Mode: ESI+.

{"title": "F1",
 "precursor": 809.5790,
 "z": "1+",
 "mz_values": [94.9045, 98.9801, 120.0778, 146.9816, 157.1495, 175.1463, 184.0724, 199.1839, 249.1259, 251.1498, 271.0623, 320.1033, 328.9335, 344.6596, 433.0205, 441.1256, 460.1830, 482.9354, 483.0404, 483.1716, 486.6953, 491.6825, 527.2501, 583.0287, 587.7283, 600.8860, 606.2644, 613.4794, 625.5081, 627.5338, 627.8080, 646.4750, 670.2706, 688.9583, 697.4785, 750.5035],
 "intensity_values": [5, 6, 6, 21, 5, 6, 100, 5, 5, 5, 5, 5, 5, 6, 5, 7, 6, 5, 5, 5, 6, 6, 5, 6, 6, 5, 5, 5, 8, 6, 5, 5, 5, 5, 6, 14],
 "ann": ["", "", "", "", "", "", "C5H15NO4P+", "", "C18H17O+", "C10H24N2O3P+", "", "C16H19NO4P+", "", "", "", "", "", "", "", "", "", "", "C25H40N2O8P+", "", "", "", "", "", "", "", "", "", "", "", "C39H70O8P+", "C42H73NO8P+ (C3H9N lost)"]}
-> Composition C45H82N2O8P+; not identified further. Class: Glycerophospholipids. Estimated probability 0.97. Observed at 11.7 min.

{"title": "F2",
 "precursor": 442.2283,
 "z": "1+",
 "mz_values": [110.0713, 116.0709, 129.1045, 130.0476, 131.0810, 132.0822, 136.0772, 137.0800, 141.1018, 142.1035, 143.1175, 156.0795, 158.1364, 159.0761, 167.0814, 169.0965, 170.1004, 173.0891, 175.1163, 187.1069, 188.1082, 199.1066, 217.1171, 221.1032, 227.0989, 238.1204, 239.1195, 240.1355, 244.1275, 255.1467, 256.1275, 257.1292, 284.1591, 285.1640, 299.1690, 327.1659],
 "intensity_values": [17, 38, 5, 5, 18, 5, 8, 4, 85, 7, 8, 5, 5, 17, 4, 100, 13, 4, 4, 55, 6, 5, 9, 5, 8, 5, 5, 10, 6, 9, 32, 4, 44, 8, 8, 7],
 "ann": ["C5H8N3+", "C5H10NO2+", "", "", "C5H11N2O2+", "", "", "C5H13O4+", "C7H13N2O+", "", "C7H15N2O+", "C11H10N+", "", "C6H11N2O3+", "C8H11N2O2+", "C8H13N2O2+", "", "", "", "C8H15N2O3+", "", "C9H15N2O3+", "C9H17N2O4+", "C10H13N4O2+", "", "", "", "", "C10H18N3O4+", "", "C11H18N3O4+", "", "C13H22N3O4+", "", "C13H23N4O4+", ""]}
-> Likely formula C19H31N5O7 ([M+H]+, ion C19H32N5O7+). Class: Polypeptides. Estimated probability 0.93. Observed at 0.6 min.
Candidates for C19H31N5O7 [M+H]+, with the chance of each: CC(N)C(=O)NC(CO)C(=O)N1CCCC1C(=O)NC(C)C(=O)N1CCCC1C(=O)O (in silico) (0.11); CC(NC(=O)C1CCCN1C(=O)C(C)NC(=O)C(N)CO)C(=O)N1CCCC1C(=O)O (in silico) (0.06); none of these (0.83)

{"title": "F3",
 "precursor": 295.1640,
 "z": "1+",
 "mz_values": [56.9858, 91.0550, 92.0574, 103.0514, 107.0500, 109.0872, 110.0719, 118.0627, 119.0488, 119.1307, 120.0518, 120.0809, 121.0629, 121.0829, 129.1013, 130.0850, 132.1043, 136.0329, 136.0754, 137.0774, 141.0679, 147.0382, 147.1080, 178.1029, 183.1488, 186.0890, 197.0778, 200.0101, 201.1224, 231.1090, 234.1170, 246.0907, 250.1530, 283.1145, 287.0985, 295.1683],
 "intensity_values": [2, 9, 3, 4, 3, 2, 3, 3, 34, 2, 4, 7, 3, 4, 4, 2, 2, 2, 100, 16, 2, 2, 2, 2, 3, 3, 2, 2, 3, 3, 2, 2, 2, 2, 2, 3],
 "ann": ["", "", "", "", "", "", "", "", "C8H7O+", "", "", "", "", "", "", "", "", "", "C8H10NO+", "", "", "", "", "", "", "", "", "", "", "", "", "", "", "", "", ""]}
-> H-Tyr-Leu-OH, CC(C)CC(NC(=O)C(N)Cc1ccc(O)cc1)C(=O)O or a close isomer (C15H22N2O4, [M+H]+). Estimated probability 0.91. Observed at 2.0 min.
Candidates for C15H22N2O4 [M+H]+, with the chance of each: H-Tyr-Leu-OH, CC(C)CC(NC(=O)C(N)Cc1ccc(O)cc1)C(=O)O (0.39); H-Tyr-Ile-OH, CCC(C)C(NC(=O)C(N)Cc1ccc(O)cc1)C(=O)O (0.09); none of these (0.52)

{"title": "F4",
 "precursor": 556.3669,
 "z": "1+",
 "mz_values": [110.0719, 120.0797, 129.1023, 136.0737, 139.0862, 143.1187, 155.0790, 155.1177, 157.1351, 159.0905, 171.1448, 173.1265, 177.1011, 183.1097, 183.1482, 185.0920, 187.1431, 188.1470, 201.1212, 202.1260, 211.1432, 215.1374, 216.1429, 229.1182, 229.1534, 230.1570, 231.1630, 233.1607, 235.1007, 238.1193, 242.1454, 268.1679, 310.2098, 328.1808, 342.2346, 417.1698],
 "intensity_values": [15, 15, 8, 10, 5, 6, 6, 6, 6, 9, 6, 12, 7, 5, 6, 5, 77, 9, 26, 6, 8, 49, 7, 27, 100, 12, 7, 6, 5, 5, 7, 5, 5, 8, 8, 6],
 "ann": ["", "", "", "", "C7H11N2O+", "", "", "C8H15N2O+", "", "C10H11N2+", "", "", "C10H13N2O+", "", "C10H19N2O+", "C8H13N2O3+", "C9H19N2O2+", "", "", "", "C11H19N2O2+", "C10H19N2O3+", "", "C10H17N2O4+", "C11H21N2O3+", "", "", "C9H21N4O3+", "", "", "C6H20N5O5+", "C18H22NO+", "", "C10H26N5O7+", "", ""]}
-> Likely formula C27H49N5O7 ([M+H]+, ion C27H50N5O7+). Class: Polypeptides. Estimated probability 0.93. Observed at 4.7 min.

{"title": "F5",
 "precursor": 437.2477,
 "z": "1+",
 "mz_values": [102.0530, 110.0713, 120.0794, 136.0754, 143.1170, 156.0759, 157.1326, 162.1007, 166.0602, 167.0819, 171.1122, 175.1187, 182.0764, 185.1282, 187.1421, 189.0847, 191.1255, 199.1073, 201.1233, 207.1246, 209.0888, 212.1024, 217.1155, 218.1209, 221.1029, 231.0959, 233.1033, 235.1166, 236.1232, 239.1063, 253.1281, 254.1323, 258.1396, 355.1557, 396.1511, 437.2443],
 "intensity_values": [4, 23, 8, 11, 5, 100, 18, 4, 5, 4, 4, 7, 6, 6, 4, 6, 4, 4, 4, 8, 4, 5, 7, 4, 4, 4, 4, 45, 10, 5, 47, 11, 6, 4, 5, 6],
 "ann": ["", "C5H8N3+", "", "C8H10NO+", "C7H15N2O+", "C6H10N3O2+", "C8H17N2O+", "", "C7H8N3O2+", "", "C8H15N2O2+", "C6H15N4O2+", "C4H12N3O5+", "C9H17N2O2+", "", "", "", "C9H15N2O3+", "", "", "", "C9H14N3O3+", "", "", "C10H13N4O2+", "", "", "", "C8H18N3O5+", "C16H15O2+", "C11H17N4O3+", "", "", "", "", "C20H33N6O5+ (precursor)"]}
-> Likely formula C20H32N6O5 ([M+H]+, ion C20H33N6O5+). Estimated probability 0.92. Observed at 0.6 min.
Candidates for C20H32N6O5 [M+H]+, with the chance of each: CCC(C)C(NC(=O)C(C)N)C(=O)N1CCCC1C(=O)NC(Cc1cnc[nH]1)C(=O)O (in silico) (0.11); CC(C)CC(NC(=O)C(C)N)C(=O)N1CCCC1C(=O)NC(Cc1cnc[nH]1)C(=O)O (in silico) (0.07); none of these (0.82)

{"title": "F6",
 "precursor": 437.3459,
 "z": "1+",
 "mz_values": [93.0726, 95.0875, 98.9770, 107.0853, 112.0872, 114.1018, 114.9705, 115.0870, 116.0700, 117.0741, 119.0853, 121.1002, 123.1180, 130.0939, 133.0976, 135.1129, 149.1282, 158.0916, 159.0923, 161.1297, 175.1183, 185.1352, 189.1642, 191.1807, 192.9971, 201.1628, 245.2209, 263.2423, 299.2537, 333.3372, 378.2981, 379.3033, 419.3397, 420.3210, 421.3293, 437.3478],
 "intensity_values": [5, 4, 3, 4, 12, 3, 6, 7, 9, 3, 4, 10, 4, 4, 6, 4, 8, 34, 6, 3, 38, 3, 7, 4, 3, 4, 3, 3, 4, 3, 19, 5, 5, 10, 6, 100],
 "ann": ["", "", "", "C8H11+", "C5H10N3+", "C5H12N3+", "", "C5H11N2O+", "C5H10NO2+", "", "C9H11+", "C9H13+", "", "", "", "C5H15N2O2+", "C6H17N2O2+", "C6H12N3O2+", "", "", "C6H15N4O2+", "", "", "", "", "C15H21+", "C13H29N2O2+", "C12H31N4O2+", "", "", "C23H40NO3+ (CH5N3 lost)", "", "", "C24H42N3O3+ (NH3 lost)", "C24H43N3O3+•", "C24H45N4O3+ (precursor)"]}
-> Likely formula C24H44N4O3 ([M+H]+, ion C24H45N4O3+). Class: Carboxylic acids and derivatives. Estimated probability 0.92. Observed at 8.2 min.

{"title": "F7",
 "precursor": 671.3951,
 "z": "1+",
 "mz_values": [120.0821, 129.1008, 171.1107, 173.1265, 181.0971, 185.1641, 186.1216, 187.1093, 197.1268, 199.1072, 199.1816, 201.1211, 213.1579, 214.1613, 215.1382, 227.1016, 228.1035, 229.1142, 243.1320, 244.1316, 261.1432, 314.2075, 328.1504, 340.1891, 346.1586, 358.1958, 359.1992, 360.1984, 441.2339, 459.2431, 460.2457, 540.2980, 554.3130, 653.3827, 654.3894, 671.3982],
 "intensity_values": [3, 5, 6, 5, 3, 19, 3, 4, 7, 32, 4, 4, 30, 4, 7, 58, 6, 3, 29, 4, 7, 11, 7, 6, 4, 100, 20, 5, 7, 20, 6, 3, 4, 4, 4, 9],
 "ann": ["", "", "", "", "", "C10H21N2O+", "", "", "C10H17N2O2+", "C9H15N2O3+", "", "", "", "", "C10H19N2O3+", "C10H15N2O4+", "", "", "C11H19N2O4+", "C15H18NO2+", "C11H21N2O5+", "", "", "C21H26NO3+", "", "C16H28N3O6+", "", "", "", "C20H35N4O8+", "", "", "", "C31H53N6O9+ (H2O lost)", "", "C31H55N6O10+ (precursor)"]}
-> Likely formula C31H54N6O10 ([M+H]+, ion C31H55N6O10+). Estimated probability 0.93. Observed at 4.3 min.

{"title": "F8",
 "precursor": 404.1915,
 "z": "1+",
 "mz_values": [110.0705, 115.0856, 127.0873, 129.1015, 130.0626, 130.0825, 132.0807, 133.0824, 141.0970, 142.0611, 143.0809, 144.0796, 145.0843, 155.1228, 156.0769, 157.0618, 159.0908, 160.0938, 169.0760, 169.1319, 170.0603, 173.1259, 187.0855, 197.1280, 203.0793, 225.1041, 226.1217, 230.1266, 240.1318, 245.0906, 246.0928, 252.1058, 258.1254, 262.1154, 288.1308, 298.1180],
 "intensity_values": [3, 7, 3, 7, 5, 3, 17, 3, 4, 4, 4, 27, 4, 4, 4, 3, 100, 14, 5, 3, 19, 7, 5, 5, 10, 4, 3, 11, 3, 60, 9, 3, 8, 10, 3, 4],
 "ann": ["", "C5H11N2O+", "", "", "", "", "C9H10N+", "", "", "", "", "C10H10N+", "", "", "", "", "C10H11N2+", "", "C11H9N2+", "", "", "", "C11H11N2O+", "C10H17N2O2+", "", "", "", "", "", "C13H13N2O3+", "", "", "", "", "", "C16H16N3O3+"]}
-> Likely formula C19H25N5O5 ([M+H]+, ion C19H26N5O5+). Class: Polypeptides. Estimated probability 0.96. Observed at 2.1 min.
Candidates for C19H25N5O5 [M+H]+, with the chance of each: CC(N)C(=O)NC(C)C(=O)NC(Cc1c[nH]c2ccccc12)C(=O)NCC(=O)O (in silico) (0.22); none of these (0.78)

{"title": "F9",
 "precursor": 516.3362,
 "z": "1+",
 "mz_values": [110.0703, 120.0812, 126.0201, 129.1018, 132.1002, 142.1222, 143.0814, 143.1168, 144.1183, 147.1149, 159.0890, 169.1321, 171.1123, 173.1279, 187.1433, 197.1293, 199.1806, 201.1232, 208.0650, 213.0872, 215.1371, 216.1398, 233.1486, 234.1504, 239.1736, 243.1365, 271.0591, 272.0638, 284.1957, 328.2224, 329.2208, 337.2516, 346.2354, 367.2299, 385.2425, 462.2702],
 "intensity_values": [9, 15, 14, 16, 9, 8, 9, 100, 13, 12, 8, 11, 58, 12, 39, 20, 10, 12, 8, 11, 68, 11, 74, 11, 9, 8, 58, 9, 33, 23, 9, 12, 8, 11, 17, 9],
 "ann": ["C5H8N3+", "", "", "", "", "C8H16NO+", "C6H11N2O2+", "C7H15N2O+", "", "", "", "C9H17N2O+", "C8H15N2O2+", "C8H17N2O2+", "C9H19N2O2+", "", "", "C9H17N2O3+", "", "", "", "", "C10H21N2O4+", "", "C13H23N2O2+", "C16H19O2+", "C15H11O5+", "", "C14H26N3O3+", "C16H30N3O4+", "", "", "C21H32NO3+", "", "C18H33N4O5+", ""]}
-> Likely formula C24H45N5O7 ([M+H]+, ion C24H46N5O7+). Class: Carboxylic acids and derivatives. Estimated probability 0.94. Observed at 4.8 min.

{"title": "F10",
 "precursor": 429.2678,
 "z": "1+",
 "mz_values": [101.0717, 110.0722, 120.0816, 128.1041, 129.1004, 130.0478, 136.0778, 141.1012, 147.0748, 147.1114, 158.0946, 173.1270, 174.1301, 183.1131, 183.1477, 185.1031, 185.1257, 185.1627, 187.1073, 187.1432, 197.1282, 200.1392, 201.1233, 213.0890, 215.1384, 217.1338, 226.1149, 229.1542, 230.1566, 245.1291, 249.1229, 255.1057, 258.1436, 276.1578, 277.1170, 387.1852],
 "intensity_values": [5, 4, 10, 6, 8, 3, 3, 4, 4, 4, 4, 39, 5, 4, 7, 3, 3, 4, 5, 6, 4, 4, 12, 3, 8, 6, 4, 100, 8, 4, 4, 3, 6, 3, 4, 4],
 "ann": ["", "", "", "", "", "", "", "C7H13N2O+", "", "", "", "C8H17N2O2+", "", "", "C10H19N2O+", "", "", "", "C8H15N2O3+", "C9H19N2O2+", "C10H17N2O2+", "", "C9H17N2O3+", "", "C10H19N2O3+", "", "", "C11H21N2O3+", "", "", "", "", "C11H20N3O4+", "", "", ""]}
-> Likely formula C20H36N4O6 ([M+H]+, ion C20H37N4O6+). Estimated probability 0.94. Observed at 3.2 min.
Candidates for C20H36N4O6 [M+H]+, with the chance of each: CCC(C)C(NC(=O)C1CCCN1C(=O)C(NC(=O)C(N)C(C)O)C(C)C)C(=O)O (in silico) (0.07); CC(C)CC(NC(=O)C1CCCN1C(=O)C(NC(=O)C(N)C(C)O)C(C)C)C(=O)O (in silico) (0.06); none of these (0.87)

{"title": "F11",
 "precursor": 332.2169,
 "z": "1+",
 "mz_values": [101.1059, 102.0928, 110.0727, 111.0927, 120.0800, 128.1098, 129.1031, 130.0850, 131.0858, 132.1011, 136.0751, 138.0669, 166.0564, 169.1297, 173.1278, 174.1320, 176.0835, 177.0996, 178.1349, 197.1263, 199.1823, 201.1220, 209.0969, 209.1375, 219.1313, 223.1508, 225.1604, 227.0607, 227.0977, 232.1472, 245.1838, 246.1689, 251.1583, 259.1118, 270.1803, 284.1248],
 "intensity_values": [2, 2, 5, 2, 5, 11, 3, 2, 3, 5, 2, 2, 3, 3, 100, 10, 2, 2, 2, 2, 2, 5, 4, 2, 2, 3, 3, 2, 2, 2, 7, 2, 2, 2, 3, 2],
 "ann": ["", "", "", "", "", "", "", "", "", "C6H14NO2+", "", "", "", "", "C8H17N2O2+", "", "", "", "", "", "", "C9H17N2O3+", "", "", "", "", "", "", "", "", "", "", "", "", "", ""]}
-> Likely formula C15H29N3O5 ([M+H]+, ion C15H30N3O5+). Class: Carboxylic acids and derivatives. Estimated probability 0.94. Observed at 3.5 min.

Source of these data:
Sample origin: Mus musculus
Mass spectrometer: maXis
Preparation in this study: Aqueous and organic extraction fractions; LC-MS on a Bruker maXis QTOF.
Sample metadata: extract: aqueous
Study: Mouse dataset
Repository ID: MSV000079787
